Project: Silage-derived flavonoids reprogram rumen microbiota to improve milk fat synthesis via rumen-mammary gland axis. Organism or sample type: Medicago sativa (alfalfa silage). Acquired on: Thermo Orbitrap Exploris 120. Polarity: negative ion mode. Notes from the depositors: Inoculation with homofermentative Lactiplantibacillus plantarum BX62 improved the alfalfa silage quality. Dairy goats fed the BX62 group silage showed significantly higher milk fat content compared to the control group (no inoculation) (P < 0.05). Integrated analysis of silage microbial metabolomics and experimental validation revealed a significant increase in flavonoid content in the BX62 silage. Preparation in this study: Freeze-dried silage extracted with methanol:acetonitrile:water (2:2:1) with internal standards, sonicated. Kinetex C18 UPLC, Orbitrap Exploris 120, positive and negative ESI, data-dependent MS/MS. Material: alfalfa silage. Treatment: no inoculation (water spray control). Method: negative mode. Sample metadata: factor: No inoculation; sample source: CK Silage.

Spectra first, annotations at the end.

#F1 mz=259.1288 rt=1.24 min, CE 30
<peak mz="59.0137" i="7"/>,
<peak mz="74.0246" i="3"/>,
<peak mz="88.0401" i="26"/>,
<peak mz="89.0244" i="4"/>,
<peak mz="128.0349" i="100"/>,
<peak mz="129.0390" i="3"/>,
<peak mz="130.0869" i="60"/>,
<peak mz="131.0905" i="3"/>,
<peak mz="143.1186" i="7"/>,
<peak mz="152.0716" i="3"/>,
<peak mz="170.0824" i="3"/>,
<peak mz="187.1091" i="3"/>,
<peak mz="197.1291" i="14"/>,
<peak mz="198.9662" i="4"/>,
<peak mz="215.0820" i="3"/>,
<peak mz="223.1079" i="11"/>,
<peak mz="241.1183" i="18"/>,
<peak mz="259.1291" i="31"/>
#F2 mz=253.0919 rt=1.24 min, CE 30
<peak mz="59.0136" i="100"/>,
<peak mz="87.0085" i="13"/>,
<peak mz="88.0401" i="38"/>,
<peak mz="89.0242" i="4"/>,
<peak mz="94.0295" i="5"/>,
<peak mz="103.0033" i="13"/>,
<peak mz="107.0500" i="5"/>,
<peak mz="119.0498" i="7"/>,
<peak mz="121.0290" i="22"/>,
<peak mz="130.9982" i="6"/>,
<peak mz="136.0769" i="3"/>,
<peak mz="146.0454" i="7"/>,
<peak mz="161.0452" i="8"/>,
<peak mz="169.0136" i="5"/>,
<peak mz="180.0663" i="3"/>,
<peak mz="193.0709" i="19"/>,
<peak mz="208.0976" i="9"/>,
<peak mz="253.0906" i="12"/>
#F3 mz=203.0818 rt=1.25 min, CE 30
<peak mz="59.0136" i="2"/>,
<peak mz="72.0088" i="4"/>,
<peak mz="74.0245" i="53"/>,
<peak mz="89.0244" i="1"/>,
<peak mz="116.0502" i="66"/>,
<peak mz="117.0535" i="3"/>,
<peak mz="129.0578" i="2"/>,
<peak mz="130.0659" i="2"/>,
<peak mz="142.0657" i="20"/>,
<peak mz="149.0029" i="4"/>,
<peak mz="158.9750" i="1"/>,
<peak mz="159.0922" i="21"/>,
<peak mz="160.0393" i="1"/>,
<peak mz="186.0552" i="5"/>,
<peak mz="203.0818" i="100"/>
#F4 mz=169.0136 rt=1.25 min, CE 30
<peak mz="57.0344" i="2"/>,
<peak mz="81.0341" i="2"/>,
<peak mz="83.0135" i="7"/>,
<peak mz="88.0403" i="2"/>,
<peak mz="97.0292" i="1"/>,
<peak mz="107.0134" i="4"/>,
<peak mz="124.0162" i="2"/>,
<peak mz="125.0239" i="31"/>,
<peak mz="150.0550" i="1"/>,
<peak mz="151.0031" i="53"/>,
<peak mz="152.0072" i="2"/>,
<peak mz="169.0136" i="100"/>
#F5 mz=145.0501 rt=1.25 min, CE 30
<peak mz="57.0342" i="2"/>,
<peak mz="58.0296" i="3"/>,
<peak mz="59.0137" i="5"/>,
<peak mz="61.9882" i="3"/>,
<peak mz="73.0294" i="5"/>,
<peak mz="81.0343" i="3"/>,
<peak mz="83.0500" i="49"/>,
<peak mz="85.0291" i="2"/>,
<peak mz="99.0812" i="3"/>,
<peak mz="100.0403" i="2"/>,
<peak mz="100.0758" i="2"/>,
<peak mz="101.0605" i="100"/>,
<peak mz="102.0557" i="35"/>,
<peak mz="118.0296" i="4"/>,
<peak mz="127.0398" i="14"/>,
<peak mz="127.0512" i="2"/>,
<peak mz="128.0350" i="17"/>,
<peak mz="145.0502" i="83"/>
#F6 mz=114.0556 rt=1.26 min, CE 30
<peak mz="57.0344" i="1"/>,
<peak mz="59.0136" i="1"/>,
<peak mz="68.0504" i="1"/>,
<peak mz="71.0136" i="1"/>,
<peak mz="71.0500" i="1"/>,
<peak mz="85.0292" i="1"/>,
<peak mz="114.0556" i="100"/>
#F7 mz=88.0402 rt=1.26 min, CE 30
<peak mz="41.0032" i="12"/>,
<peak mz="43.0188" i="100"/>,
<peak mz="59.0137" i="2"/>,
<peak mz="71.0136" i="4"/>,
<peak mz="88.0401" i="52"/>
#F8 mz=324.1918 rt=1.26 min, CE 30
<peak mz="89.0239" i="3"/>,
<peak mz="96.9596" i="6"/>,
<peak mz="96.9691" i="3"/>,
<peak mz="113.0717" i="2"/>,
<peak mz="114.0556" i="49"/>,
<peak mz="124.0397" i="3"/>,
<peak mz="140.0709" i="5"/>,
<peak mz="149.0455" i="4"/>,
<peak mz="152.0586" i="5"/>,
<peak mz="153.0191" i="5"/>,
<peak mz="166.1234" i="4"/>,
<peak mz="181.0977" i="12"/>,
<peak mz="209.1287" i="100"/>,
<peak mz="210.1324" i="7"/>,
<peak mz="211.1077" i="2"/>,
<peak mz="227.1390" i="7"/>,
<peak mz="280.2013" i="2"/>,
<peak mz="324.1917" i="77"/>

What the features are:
F1 (259.1288): The ion is C11H19N2O5-.
Assigned peaks: 259.1291: C11H19N2O5- (precursor); 241.1183: C11H17N2O4- loss of H2O; 223.1079: C11H15N2O3- loss of 2 H2O; 197.1291: C10H17N2O2- loss of CH2O3; 143.1186: C7H15N2O- loss of C4H4O4; 130.0869: C6H12NO2- loss of C5H7NO3; 128.0349: C5H6NO3- loss of C6H13NO2; 88.0401: C3H6NO2- loss of C8H13NO3; 59.0137: C2H3O2-
F2 (253.0919): The ion is C9H17O8-.
Structure candidates for C7H14O6 [M+CH3COO]-, most likely first: Methyl beta-galactoside, COC1OC(CO)C(O)C(O)C1O, p=0.06; Quebrachitol, COC1C(O)C(O)C(O)C(O)C1O, p=0.05; none of these, p=0.89
Assigned peaks: 253.0906: C9H17O8- (precursor); 193.0709: C7H13O6- loss of C2H4O2; 169.0136: C7H5O5- loss of C2H12O3; 161.0452: C6H9O5- loss of C3H8O3; 130.9982: C4H3O5- loss of C5H14O3; 121.0290: C7H5O2- loss of C2H12O6; 119.0498: C8H7O- loss of CH10O7; 107.0500: C7H7O- loss of C2H10O7; 103.0033: C3H3O4- loss of C6H14O4; 87.0085: C3H3O3- loss of C6H14O5; 59.0136: C2H3O2- loss of C7H14O6
F3 (203.0818): Putatively Tryptophan (C11H12N2O2, [M-H]-): c1cccc2c(CC(N)C(=O)O)c[nH]c12.
Assigned peaks: 203.0818: C11H11N2O2- (precursor); 186.0552: C11H8NO2- loss of NH3; 159.0922: C10H11N2- loss of CO2; 142.0657: C10H8N- loss of CH3NO2; 116.0502: C8H6N- (*c1c[nH]c2ccccc12); 74.0245: C2H4NO2- glycinate; 72.0088: C2H2NO2- loss of C9H9N
F4 (169.0136): The ion is C7H5O5-.
Assigned peaks: 169.0136: C7H5O5- (precursor); 125.0239: C6H5O3- loss of CO2; 83.0135: C4H3O2- loss of C3H2O3
F5 (145.0501): The ion is C6H9O4-.
Assigned peaks: 145.0502: C6H9O4- (precursor); 127.0398: C6H7O3- loss of H2O; 101.0605: C5H9O2- loss of CO2; 83.0500: C5H7O- loss of CH2O3; 73.0294: C3H5O2- loss of C3H4O2; 59.0137: C2H3O2- loss of C4H6O2
F6 (114.0556): The ion is C5H8NO2-. Likely class: Carboxylic acids and derivatives.
Assigned peaks: 114.0556: C5H8NO2- (precursor); 85.0292: C4H5O2- loss of CH3N; 71.0500: C4H7O- loss of HNCO; 71.0136: C3H3O2- loss of C2H5N; 68.0504: C4H6N- loss of CH2O2; 59.0136: C2H3O2- loss of C3H5N; 57.0344: C3H5O- loss of C2H3NO
F7 (88.0402): The ion is C3H6NO2-.
Assigned peaks: 88.0401: C3H6NO2- (precursor); 43.0188: C2H3O- loss of CH3NO; 41.0032: C2HO- loss of CH5NO
F8 (324.1918): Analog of Val-pro-pro (CC(C)C(N)C(=O)N1CCCC1C(=O)N1CCCC1C(=O)O); mass difference +14.0157, +CH2. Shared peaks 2, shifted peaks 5. Likely C16H27N3O4, observed as [M-H]-. The scaffold is a hypothesis.
Assigned peaks: 324.1917: C16H26N3O4- (precursor); 280.2013: C15H26N3O2- loss of CO2; 209.1287: C11H17N2O2- loss of C5H9NO2; 181.0977: C9H13N2O2- loss of C7H13NO2; 166.1234: C10H16NO- loss of C6H10N2O3; 140.0709: C7H10NO2- loss of C9H16N2O2; 114.0556: C5H8NO2-
